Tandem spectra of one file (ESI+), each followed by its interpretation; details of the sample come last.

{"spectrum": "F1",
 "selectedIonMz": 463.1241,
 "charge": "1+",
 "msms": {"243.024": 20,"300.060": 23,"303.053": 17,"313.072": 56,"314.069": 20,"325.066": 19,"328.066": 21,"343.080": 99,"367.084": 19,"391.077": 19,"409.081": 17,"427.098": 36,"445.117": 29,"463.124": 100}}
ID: Composition C22H23O11+; not identified further. Likely class: Flavonoids. (p = 0.99). Elutes at 144 s.
Peaks:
- m/z 313.072 C17H13O6+
- m/z 343.080 C18H15O7+
- m/z 391.077 C22H15O7+ (H8O4 lost)
- m/z 427.098 C22H19O9+ (2 H2O lost)
- m/z 463.124 C22H23O11+ (precursor)

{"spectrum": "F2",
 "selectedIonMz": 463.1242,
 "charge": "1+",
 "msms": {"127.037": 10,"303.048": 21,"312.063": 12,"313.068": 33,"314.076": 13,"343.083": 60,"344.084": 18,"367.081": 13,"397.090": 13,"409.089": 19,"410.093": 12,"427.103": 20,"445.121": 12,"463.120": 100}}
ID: Composition C22H23O11+; not identified further. (p = 0.98). Elutes at 146 s.
Peaks:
- m/z 303.048 C15H11O7+
- m/z 313.068 C17H13O6+
- m/z 343.083 C18H15O7+
- m/z 367.081 C20H15O7+ (C2H8O4 lost)
- m/z 397.090 C21H17O8+ (CH6O3 lost)
- m/z 409.089 C22H17O8+ (3 H2O lost)
- m/z 427.103 C22H19O9+ (2 H2O lost)
- m/z 463.120 C22H23O11+ (precursor)

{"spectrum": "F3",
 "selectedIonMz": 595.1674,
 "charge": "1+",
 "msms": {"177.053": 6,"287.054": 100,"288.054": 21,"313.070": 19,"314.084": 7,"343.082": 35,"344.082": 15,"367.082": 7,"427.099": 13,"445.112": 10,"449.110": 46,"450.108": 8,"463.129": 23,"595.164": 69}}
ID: Composition C27H31O15+; not identified further. (p = 1.00). Elutes at 147 s.
Peaks:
- m/z 177.053 C10H9O3+
- m/z 287.054 C15H11O6+
- m/z 313.070 C17H13O6+
- m/z 343.082 C18H15O7+
- m/z 427.099 C22H19O9+
- m/z 445.112 C22H21O10+
- m/z 449.110 C21H21O11+
- m/z 595.164 C27H31O15+ (precursor)

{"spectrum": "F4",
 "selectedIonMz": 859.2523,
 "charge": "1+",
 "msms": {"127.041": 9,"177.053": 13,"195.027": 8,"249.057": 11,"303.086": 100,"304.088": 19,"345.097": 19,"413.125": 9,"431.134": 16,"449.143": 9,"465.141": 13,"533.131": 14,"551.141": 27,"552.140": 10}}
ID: C37H47O23+; most likely C37H46O23 as [M+H]+. No structure assigned. Likely class: Flavonoids. (p = 0.91). Elutes at 148 s.
Peaks:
- m/z 177.053 C10H9O3+
- m/z 195.027 C9H7O5+
- m/z 249.057 C9H13O8+
- m/z 303.086 C16H15O6+
- m/z 345.097 C18H17O7+
- m/z 449.143 C22H25O10+

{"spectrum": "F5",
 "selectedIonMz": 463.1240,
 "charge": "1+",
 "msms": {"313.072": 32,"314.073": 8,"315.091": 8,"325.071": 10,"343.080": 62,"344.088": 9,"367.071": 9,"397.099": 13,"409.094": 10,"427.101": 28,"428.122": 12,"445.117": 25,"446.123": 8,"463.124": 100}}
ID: Composition C22H23O11+; not identified further. Likely class: Flavonoids. (p = 0.99). Elutes at 148 s.
Peaks:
- m/z 313.072 C17H13O6+
- m/z 325.071 C18H13O6+
- m/z 343.080 C18H15O7+
- m/z 409.094 C22H17O8+ (3 H2O lost)
- m/z 427.101 C22H19O9+ (2 H2O lost)
- m/z 463.124 C22H23O11+ (precursor)

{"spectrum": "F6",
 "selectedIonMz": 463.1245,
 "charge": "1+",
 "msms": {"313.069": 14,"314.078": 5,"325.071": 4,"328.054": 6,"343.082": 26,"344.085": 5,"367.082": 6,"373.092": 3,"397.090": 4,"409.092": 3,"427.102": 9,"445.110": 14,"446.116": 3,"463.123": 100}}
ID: [M+H]+ of C22H22O11. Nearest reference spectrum Scoparin, COc1cc(-c2cc(=O)c3c(O)cc(O)c(C4OC(CO)C(O)C(O)C4O)c3o2)ccc1O; the fit is partial, so an isomer is as likely. Ambiguous: Isoscoparin (COc1cc(-c2cc(=O)c3c(O)c(C4OC(CO)C(O)C(O)C4O)c(O)cc3o2)ccc1O) fits too. Compound class: Flavonoids. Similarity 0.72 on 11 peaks. Co-elutes with F3, which gives this ion as a fragment: possibly formed in the source. Elutes at 149 s.
Peaks:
- m/z 313.069 C17H13O6+
- m/z 325.071 C18H13O6+
- m/z 343.082 C18H15O7+
- m/z 367.082 C20H15O7+ (C2H8O4 lost)
- m/z 373.092 C19H17O8+ (C3H6O3 lost)
- m/z 397.090 C21H17O8+ (CH6O3 lost)
- m/z 409.092 C22H17O8+ (3 H2O lost)
- m/z 427.102 C22H19O9+ (2 H2O lost)
- m/z 463.123 C22H23O11+ (precursor)

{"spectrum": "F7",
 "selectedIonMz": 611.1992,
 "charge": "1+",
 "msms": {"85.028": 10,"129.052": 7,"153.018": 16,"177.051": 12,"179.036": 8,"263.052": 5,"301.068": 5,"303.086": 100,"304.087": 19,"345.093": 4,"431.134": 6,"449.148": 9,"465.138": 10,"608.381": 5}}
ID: [M+H]+ of C28H34O15: Neohesperidin, COc1ccc(C2CC(=O)c3c(O)cc(OC4OC(CO)C(O)C(O)C4OC4OC(C)C(O)C(O)C4O)cc3O2)cc1O, or an isomer much like it. Likely class: Flavonoids. (p = 0.94). Elutes at 151 s.
Peaks:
- m/z 85.028 C4H5O2+
- m/z 153.018 C7H5O4+
- m/z 263.052 C13H11O6+
- m/z 301.068 C16H13O6+
- m/z 303.086 C16H15O6+
- m/z 345.093 C18H17O7+
- m/z 431.134 C22H23O9+
- m/z 465.138 C22H25O11+
Candidates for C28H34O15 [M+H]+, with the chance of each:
- Hesperidin, COc1ccc(C2CC(=O)c3c(O)cc(OC4OC(COC5OC(C)C(O)C(O)C5O)C(O)C(O)C4O)cc3O2)cc1O: 30%
- Neohesperidin, COc1ccc(C2CC(=O)c3c(O)cc(OC4OC(CO)C(O)C(O)C4OC4OC(C)C(O)C(O)C4O)cc3O2)cc1O: 15%
- not listed: 55%

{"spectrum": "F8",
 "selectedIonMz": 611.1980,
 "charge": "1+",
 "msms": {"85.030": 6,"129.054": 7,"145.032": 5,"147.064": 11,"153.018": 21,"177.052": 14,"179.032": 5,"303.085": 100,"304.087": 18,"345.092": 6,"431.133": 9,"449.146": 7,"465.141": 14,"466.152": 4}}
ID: [M+H]+ of C28H34O15. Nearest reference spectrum Hesperidin, COc1ccc(C2CC(=O)c3c(O)cc(OC4OC(COC5OC(C)C(O)C(O)C5O)C(O)C(O)C4O)cc3O2)cc1O; the fit is partial, so an isomer is as likely. Ambiguous: Neohesperidin (COc1ccc(C2CC(=O)c3c(O)cc(OC4OC(CO)C(O)C(O)C4OC4OC(C)C(O)C(O)C4O)cc3O2)cc1O) fits too. Class: Flavonoids. Elutes at 152 s.
Peaks:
- m/z 85.030 C4H5O2+
- m/z 129.054 C6H9O3+
- m/z 153.018 C7H5O4+
- m/z 179.032 C9H7O4+
- m/z 303.085 C16H15O6+
- m/z 345.092 C18H17O7+
- m/z 431.133 C22H23O9+
- m/z 465.141 C22H25O11+

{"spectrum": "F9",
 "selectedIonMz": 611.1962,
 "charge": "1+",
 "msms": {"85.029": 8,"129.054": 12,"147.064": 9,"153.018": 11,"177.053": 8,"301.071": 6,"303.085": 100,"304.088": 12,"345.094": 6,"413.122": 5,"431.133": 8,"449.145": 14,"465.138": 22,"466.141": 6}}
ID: Hesperidin, C28H34O15, [M+H]+, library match (level 2). SMILES C1(C)OC(OCC2OC(Oc3cc(O)c4c(c3)OC(c3ccc(OC)c(O)c3)CC4=O)C(O)C(O)C2O)C(O)C(O)C1O The isomer Neohesperidin (COc1ccc(C2CC(=O)c3c(O)cc(OC4OC(CO)C(O)C(O)C4OC4OC(C)C(O)C(O)C4O)cc3O2)cc1O) fits about as well. Belongs to Phenylpropanoids and polyketides / Flavonoids. Elutes at 154 s.
Peaks:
- m/z 85.029 C4H5O2+
- m/z 129.054 C6H9O3+
- m/z 147.064 C6H11O4+
- m/z 153.018 C7H5O4+
- m/z 177.053 C10H9O3+
- m/z 303.085 C16H15O6+
- m/z 345.094 C18H17O7+
- m/z 413.122 C22H21O8+
- m/z 431.133 C22H23O9+
- m/z 449.145 C22H25O10+
- m/z 465.138 C22H25O11+

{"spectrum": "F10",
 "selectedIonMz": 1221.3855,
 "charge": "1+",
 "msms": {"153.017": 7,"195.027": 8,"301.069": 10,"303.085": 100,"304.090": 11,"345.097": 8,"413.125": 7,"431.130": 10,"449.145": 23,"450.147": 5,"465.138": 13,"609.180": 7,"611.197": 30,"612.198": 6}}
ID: Composition C56H69O30+; not identified further. Likely class: Flavonoids. (p = 1.00). Elutes at 157 s.
Peaks:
- m/z 153.017 C7H5O4+
- m/z 195.027 C9H7O5+
- m/z 301.069 C16H13O6+
- m/z 303.085 C16H15O6+
- m/z 345.097 C18H17O7+
- m/z 431.130 C22H23O9+
- m/z 465.138 C22H25O11+
Candidates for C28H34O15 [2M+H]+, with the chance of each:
- Hesperidin, COc1ccc(C2CC(=O)c3c(O)cc(OC4OC(COC5OC(C)C(O)C(O)C5O)C(O)C(O)C4O)cc3O2)cc1O: 30%
- Neohesperidin, COc1ccc(C2CC(=O)c3c(O)cc(OC4OC(CO)C(O)C(O)C4OC4OC(C)C(O)C(O)C4O)cc3O2)cc1O: 15%
- Clematin, COc1cc(C2CC(=O)c3c(O)cc(OC4OC(COC5OC(C)C(O)C(O)C5O)C(O)C(O)C4O)cc3O2)ccc1O: 4%
- not listed: 51%

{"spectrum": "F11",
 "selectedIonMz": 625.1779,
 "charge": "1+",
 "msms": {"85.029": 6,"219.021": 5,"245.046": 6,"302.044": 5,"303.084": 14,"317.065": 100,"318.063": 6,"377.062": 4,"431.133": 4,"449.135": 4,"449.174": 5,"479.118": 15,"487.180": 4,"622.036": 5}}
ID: Composition C28H33O16+; not identified further. (p = 1.00). Elutes at 158 s.
Peaks:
- m/z 85.029 C4H5O2+
- m/z 303.084 C16H15O6+
- m/z 317.065 C16H13O7+
- m/z 479.118 C22H23O12+

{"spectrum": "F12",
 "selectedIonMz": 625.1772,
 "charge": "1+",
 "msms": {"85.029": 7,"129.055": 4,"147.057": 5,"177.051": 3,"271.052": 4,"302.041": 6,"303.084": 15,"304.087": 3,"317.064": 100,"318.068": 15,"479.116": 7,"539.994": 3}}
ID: Composition C28H33O16+; not identified further. Likely class: Flavonoids. (p = 1.00). Elutes at 161 s.
Peaks:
- m/z 85.029 C4H5O2+
- m/z 129.055 C6H9O3+
- m/z 303.084 C16H15O6+
- m/z 317.064 C16H13O7+
- m/z 479.116 C22H23O12+

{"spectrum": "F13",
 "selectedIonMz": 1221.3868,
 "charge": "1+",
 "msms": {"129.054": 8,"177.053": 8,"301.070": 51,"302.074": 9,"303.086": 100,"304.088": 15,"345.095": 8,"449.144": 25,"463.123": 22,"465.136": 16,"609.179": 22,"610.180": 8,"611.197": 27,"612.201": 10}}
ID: Composition C56H69O30+; not identified further. Likely class: Flavonoids. (p = 1.00). Elutes at 163 s.
Peaks:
- m/z 129.054 C6H9O3+
- m/z 177.053 C10H9O3+
- m/z 301.070 C16H13O6+
- m/z 303.086 C16H15O6+
- m/z 345.095 C18H17O7+
- m/z 449.144 C22H25O10+
- m/z 463.123 C22H23O11+
Candidates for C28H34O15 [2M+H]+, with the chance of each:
- Hesperidin, COc1ccc(C2CC(=O)c3c(O)cc(OC4OC(COC5OC(C)C(O)C(O)C5O)C(O)C(O)C4O)cc3O2)cc1O: 30%
- Neohesperidin, COc1ccc(C2CC(=O)c3c(O)cc(OC4OC(CO)C(O)C(O)C4OC4OC(C)C(O)C(O)C4O)cc3O2)cc1O: 15%
- Clematin, COc1cc(C2CC(=O)c3c(O)cc(OC4OC(COC5OC(C)C(O)C(O)C5O)C(O)C(O)C4O)cc3O2)ccc1O: 4%
- not listed: 51%

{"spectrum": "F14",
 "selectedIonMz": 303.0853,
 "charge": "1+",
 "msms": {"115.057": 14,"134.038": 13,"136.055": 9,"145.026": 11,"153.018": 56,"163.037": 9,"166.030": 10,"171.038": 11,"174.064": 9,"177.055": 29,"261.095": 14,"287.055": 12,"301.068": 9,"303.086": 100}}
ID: Composition C16H15O6+; not identified further. Possibly formed in the source. (p = 0.99). Elutes at 165 s.
Peaks:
- m/z 145.026 C9H5O2+
- m/z 153.018 C7H5O4+
- m/z 163.037 C9H7O3+
- m/z 177.055 C10H9O3+
- m/z 287.055 C15H11O6+ (CH4 lost)
- m/z 303.086 C16H15O6+ (precursor)

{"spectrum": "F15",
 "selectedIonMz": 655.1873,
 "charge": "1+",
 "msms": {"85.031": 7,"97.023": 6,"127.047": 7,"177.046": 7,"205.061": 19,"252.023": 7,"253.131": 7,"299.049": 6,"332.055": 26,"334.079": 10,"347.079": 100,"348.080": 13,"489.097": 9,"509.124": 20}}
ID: Composition C29H35O17+; not identified further. (p = 0.99). Elutes at 165 s.
Peaks:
- m/z 347.079 C10H19O13+
- m/z 489.097 C23H21O12+
- m/z 509.124 C23H25O13+

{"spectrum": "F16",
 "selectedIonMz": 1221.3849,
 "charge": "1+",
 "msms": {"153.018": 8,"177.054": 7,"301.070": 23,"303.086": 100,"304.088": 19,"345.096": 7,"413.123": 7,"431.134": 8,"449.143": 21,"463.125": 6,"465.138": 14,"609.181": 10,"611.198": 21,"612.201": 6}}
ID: Composition C56H69O30+; not identified further. Likely class: Flavonoids. (p = 1.00). Elutes at 165 s.
Peaks:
- m/z 153.018 C7H5O4+
- m/z 177.054 C10H9O3+
- m/z 301.070 C16H13O6+
- m/z 303.086 C16H15O6+
- m/z 345.096 C18H17O7+
- m/z 413.123 C22H21O8+
- m/z 431.134 C22H23O9+
- m/z 449.143 C22H25O10+
- m/z 465.138 C22H25O11+
Candidates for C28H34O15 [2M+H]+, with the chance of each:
- Hesperidin, COc1ccc(C2CC(=O)c3c(O)cc(OC4OC(COC5OC(C)C(O)C(O)C5O)C(O)C(O)C4O)cc3O2)cc1O: 30%
- Neohesperidin, COc1ccc(C2CC(=O)c3c(O)cc(OC4OC(CO)C(O)C(O)C4OC4OC(C)C(O)C(O)C4O)cc3O2)cc1O: 15%
- Clematin, COc1cc(C2CC(=O)c3c(O)cc(OC4OC(COC5OC(C)C(O)C(O)C5O)C(O)C(O)C4O)cc3O2)ccc1O: 4%
- not listed: 51%

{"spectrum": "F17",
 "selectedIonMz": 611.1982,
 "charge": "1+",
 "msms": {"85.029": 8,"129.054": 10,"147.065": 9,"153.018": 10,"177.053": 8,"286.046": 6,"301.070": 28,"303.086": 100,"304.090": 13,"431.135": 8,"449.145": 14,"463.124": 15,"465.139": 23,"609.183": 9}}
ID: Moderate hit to Hesperidin, COc1ccc(C2CC(=O)c3c(O)cc(OC4OC(COC5OC(C)C(O)C(O)C5O)C(O)C(O)C4O)cc3O2)cc1O; C28H34O15 as [M+H]+. The formula is firmer than the structure. The spectrum does not separate it from Neohesperidin (COc1ccc(C2CC(=O)c3c(O)cc(OC4OC(CO)C(O)C(O)C4OC4OC(C)C(O)C(O)C4O)cc3O2)cc1O). Compound class: Flavonoids. Elutes at 168 s.
Peaks:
- m/z 85.029 C4H5O2+
- m/z 129.054 C6H9O3+
- m/z 147.065 C6H11O4+
- m/z 153.018 C7H5O4+
- m/z 177.053 C10H9O3+
- m/z 303.086 C16H15O6+
- m/z 431.135 C22H23O9+
- m/z 449.145 C22H25O10+
- m/z 465.139 C22H25O11+

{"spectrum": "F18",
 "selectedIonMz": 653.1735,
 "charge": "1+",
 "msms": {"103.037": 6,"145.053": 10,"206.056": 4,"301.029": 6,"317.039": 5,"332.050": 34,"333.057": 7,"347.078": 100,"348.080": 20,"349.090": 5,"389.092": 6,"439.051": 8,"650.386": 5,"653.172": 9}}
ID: C29H33O17+; most likely C29H32O17 as [M+H]+. No structure assigned. (p = 0.92). Elutes at 171 s.
Peaks:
- m/z 103.037 C4H7O3+
- m/z 333.057 C16H13O8+
- m/z 349.090 C17H17O8+
- m/z 389.092 C12H21O14+
- m/z 439.051 C18H15O13+
- m/z 653.172 C29H33O17+ (precursor)
Candidates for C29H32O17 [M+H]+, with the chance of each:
- COc1cc(-c2oc3c(OC)c(O)cc(O)c3c(=O)c2OC2OC(COC(=O)CC(C)(O)CC(=O)O)C(O)C(O)C2O)ccc1O: 29%
- COc1cc(-c2oc3cc(O)c(OC)c(O)c3c(=O)c2OC2OC(COC(=O)CC(C)(O)CC(=O)O)C(O)C(O)C2O)ccc1O (in silico): 7%
- not listed: 64%

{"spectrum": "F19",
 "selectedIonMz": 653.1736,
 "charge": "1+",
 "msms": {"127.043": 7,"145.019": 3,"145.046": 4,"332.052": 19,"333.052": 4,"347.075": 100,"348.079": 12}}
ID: Composition C29H33O17+; not identified further. (p = 1.00). Elutes at 172 s.
Peaks:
- m/z 347.075 C17H15O8+

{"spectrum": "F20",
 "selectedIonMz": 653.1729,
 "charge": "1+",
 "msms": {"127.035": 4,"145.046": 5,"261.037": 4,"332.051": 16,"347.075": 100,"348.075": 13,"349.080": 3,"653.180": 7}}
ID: Composition C29H33O17+; not identified further. (p = 1.00). Elutes at 174 s.
Peaks:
- m/z 347.075 C17H15O8+

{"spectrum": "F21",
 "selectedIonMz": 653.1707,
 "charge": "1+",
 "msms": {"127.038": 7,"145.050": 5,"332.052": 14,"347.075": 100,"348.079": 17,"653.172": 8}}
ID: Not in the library, but it fragments like Spinacetin 3-gentiobioside (COc1cc(-c2oc3cc(O)c(OC)c(O)c3c(=O)c2OC2OC(COC3OC(CO)C(O)C(O)C3O)C(O)C(O)C2O)ccc1O) offset by -18.0106 = -H2O. Ion formula C29H33O17+. Most simply water lost: an anhydro form, or an in-source dehydration ion of the same compound, position undetermined. The formula is firmer than the structure. Elutes at 176 s.
Peaks:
- m/z 127.038 C6H7O3+
- m/z 145.050 C6H9O4+
- m/z 347.075 C17H15O8+
- m/z 653.172 C29H33O17+ (precursor)

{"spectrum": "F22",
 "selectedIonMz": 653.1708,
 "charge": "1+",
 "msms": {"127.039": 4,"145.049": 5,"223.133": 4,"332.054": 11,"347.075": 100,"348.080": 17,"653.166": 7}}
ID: Composition C29H33O17+; not identified further. (p = 1.00). Elutes at 177 s.
Peaks:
- m/z 127.039 C6H7O3+
- m/z 145.049 C6H9O4+
- m/z 223.133 C13H19O3+
- m/z 347.075 C17H15O8+
- m/z 653.166 C29H33O17+ (precursor)

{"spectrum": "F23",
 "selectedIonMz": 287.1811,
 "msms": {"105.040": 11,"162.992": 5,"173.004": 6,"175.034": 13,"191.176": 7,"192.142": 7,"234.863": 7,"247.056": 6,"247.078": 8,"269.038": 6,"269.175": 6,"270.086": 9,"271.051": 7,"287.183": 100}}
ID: Unknown. Elutes at 182 s.

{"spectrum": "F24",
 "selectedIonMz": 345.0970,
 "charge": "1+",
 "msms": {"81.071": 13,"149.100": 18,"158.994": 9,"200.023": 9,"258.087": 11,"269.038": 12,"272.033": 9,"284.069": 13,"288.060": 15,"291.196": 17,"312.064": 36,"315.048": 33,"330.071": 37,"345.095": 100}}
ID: C18H17O7+; most likely C18H16O7 as [M+H]+. No structure assigned. (p = 0.90). Elutes at 210 s.
Peaks:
- m/z 81.071 C6H9+
- m/z 315.048 C16H11O7+ (C2H6 lost)
- m/z 345.095 C18H17O7+ (precursor)

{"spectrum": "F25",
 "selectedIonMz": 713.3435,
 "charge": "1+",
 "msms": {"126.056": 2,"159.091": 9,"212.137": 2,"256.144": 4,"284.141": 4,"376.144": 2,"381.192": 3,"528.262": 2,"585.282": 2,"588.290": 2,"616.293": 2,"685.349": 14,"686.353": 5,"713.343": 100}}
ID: C37H45N8O7+; most likely C37H44N8O7 as [M+H]+. No structure assigned. Likely class: Carboxylic acids and derivatives. (p = 0.96). Elutes at 235 s.
Peaks:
- m/z 126.056 C6H8NO2+
- m/z 159.091 C10H11N2+
- m/z 256.144 C15H18N3O+
- m/z 376.144 C25H18N3O+
- m/z 685.349 C36H45N8O6+ (CO lost)
- m/z 713.343 C37H45N8O7+ (precursor)
Candidates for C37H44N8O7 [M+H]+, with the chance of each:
- CC1NC(=O)CNC(=O)CNC(=O)C(Cc2ccccc2)NC(=O)C(Cc2c[nH]c3ccccc23)NC(=O)C2CCCN2C(=O)C2CCCN2C1=O (in silico): 21%
- not listed: 79%

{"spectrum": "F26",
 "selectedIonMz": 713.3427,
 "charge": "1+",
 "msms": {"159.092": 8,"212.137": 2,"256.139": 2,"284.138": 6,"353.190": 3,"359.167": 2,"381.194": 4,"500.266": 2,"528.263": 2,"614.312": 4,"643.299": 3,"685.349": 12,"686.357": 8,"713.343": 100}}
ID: C37H45N8O7+; most likely C37H44N8O7 as [M+H]+. No structure assigned. Likely class: Carboxylic acids and derivatives. (p = 0.93). Elutes at 237 s.
Peaks:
- m/z 159.092 C10H11N2+
- m/z 284.138 C16H18N3O2+
- m/z 643.299 C33H39N8O6+ (C4H6O lost)
- m/z 685.349 C36H45N8O6+ (CO lost)
- m/z 713.343 C37H45N8O7+ (precursor)
Candidates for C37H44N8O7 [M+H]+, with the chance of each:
- CC1NC(=O)CNC(=O)CNC(=O)C(Cc2ccccc2)NC(=O)C(Cc2c[nH]c3ccccc23)NC(=O)C2CCCN2C(=O)C2CCCN2C1=O (in silico): 21%
- not listed: 79%

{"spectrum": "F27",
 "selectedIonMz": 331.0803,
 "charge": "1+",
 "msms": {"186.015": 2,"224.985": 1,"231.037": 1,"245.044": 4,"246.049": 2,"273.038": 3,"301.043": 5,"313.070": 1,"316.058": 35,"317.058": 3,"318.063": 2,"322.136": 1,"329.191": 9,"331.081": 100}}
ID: Composition C17H15O7+; not identified further. Likely class: Flavonoids. (p = 0.93). Elutes at 253 s.
Peaks:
- m/z 245.044 C13H9O5+ (C4H6O2 lost)
- m/z 273.038 C14H9O6+ (C3H6O lost)
- m/z 331.081 C17H15O7+ (precursor)

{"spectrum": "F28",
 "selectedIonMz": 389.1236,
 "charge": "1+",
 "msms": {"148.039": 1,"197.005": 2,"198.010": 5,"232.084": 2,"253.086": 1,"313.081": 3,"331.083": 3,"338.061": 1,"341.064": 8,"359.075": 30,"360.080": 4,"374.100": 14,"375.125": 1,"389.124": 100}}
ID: C20H21O8+; most likely C20H20O8 as [M+H]+. No structure assigned. Likely class: Flavonoids. (p = 0.94). Elutes at 262 s.
Peaks:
- m/z 253.086 C16H13O3+
- m/z 331.083 C17H15O7+ (C3H6O lost)
- m/z 341.064 C18H13O7+ (C2H8O lost)
- m/z 359.075 C18H15O8+ (C2H6 lost)
- m/z 389.124 C20H21O8+ (precursor)

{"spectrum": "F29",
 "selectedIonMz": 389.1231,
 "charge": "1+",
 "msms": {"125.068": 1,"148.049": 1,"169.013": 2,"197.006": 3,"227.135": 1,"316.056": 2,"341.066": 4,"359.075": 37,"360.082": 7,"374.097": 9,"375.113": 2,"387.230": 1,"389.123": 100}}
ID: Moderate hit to 5-Demethylnobiletin, COc1ccc(-c2cc(=O)c3c(O)c(OC)c(OC)c(OC)c3o2)cc1OC; C20H20O8 as [M+H]+. The formula is firmer than the structure. The spectrum does not separate it from 3'-Demethylnobiletin (COc1ccc(-c2cc(=O)c3c(OC)c(OC)c(OC)c(OC)c3o2)cc1O). Compound class: Phenylpropanoids and polyketides / Flavonoids. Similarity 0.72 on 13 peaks. Elutes at 263 s.
Peaks:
- m/z 169.013 C7H5O5+
- m/z 197.006 C8H5O6+
- m/z 341.066 C18H13O7+ (C2H8O lost)
- m/z 359.075 C18H15O8+ (C2H6 lost)
- m/z 389.123 C20H21O8+ (precursor)

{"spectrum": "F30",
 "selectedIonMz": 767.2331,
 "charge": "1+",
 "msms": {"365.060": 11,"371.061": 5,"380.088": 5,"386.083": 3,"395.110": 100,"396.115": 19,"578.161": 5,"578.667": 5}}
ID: Composition C40H40NaO14+; not identified further. Likely class: Flavonoids. (p = 1.00). Elutes at 291 s.
Peaks:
- m/z 371.061 C15H15O11+

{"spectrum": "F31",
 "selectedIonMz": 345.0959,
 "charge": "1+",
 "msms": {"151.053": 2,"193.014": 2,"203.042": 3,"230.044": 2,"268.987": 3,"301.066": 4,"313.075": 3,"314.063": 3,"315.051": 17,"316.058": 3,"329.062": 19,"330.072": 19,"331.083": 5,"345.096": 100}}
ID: C18H17O7+; most likely C18H16O7 as [M+H]+. No structure assigned. Likely class: Flavonoids. (p = 0.90). Elutes at 307 s.
Peaks:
- m/z 151.053 C12H7+
- m/z 193.014 C9H5O5+
- m/z 315.051 C16H11O7+ (C2H6 lost)
- m/z 329.062 C17H13O7+ (CH4 lost)
- m/z 331.083 C17H15O7+ (CH2 lost)
- m/z 345.096 C18H17O7+ (precursor)
Candidates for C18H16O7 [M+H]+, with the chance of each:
- Cirsilineol, COc1cc(-c2cc(=O)c3c(O)c(OC)c(OC)cc3o2)ccc1O: 10%
- Eupatorin, COc1ccc(-c2cc(=O)c3c(O)c(OC)c(OC)cc3o2)cc1O: 6%
- Tanetin, COc1ccc(-c2oc3cc(OC)c(O)c(O)c3c(=O)c2OC)cc1: 4%
- not listed: 80%

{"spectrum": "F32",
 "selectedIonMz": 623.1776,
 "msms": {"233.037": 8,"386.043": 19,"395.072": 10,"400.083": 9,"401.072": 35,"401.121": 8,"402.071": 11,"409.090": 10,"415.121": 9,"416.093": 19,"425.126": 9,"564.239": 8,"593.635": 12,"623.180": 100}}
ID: Not annotated. Elutes at 316 s.

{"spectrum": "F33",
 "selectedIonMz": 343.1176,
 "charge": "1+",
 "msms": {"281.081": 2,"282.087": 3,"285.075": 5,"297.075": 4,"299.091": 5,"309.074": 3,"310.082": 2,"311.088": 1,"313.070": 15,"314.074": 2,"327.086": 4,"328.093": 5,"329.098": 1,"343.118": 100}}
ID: C19H18O6, seen as [M+H]+. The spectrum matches Scutellarein tetramethyl ether, COc1ccc(-c2cc(=O)c3c(OC)c(OC)c(OC)cc3o2)cc1 (MSI level 2). A positional isomer or stereoisomer could give the same spectrum. Compound class: Phenylpropanoids and polyketides / Flavonoids. Elutes at 317 s.
Peaks:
- m/z 281.081 C17H13O4+ (C2H6O2 lost)
- m/z 285.075 C16H13O5+ (C3H6O lost)
- m/z 297.075 C17H13O5+ (C2H6O lost)
- m/z 299.091 C17H15O5+ (C2H4O lost)
- m/z 309.074 C18H13O5+ (CH6O lost)
- m/z 311.088 C18H15O5+ (CH4O lost)
- m/z 313.070 C17H13O6+ (C2H6 lost)
- m/z 327.086 C18H15O6+ (CH4 lost)
- m/z 343.118 C19H19O6+ (precursor)

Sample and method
Sample origin: Citrus sinensis
MS platform: maXis 4G
Extract: ethanol (100%)
Material: leaf
Title: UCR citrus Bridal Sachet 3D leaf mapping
Keywords: citrus, orange, HLB, greening, leaf
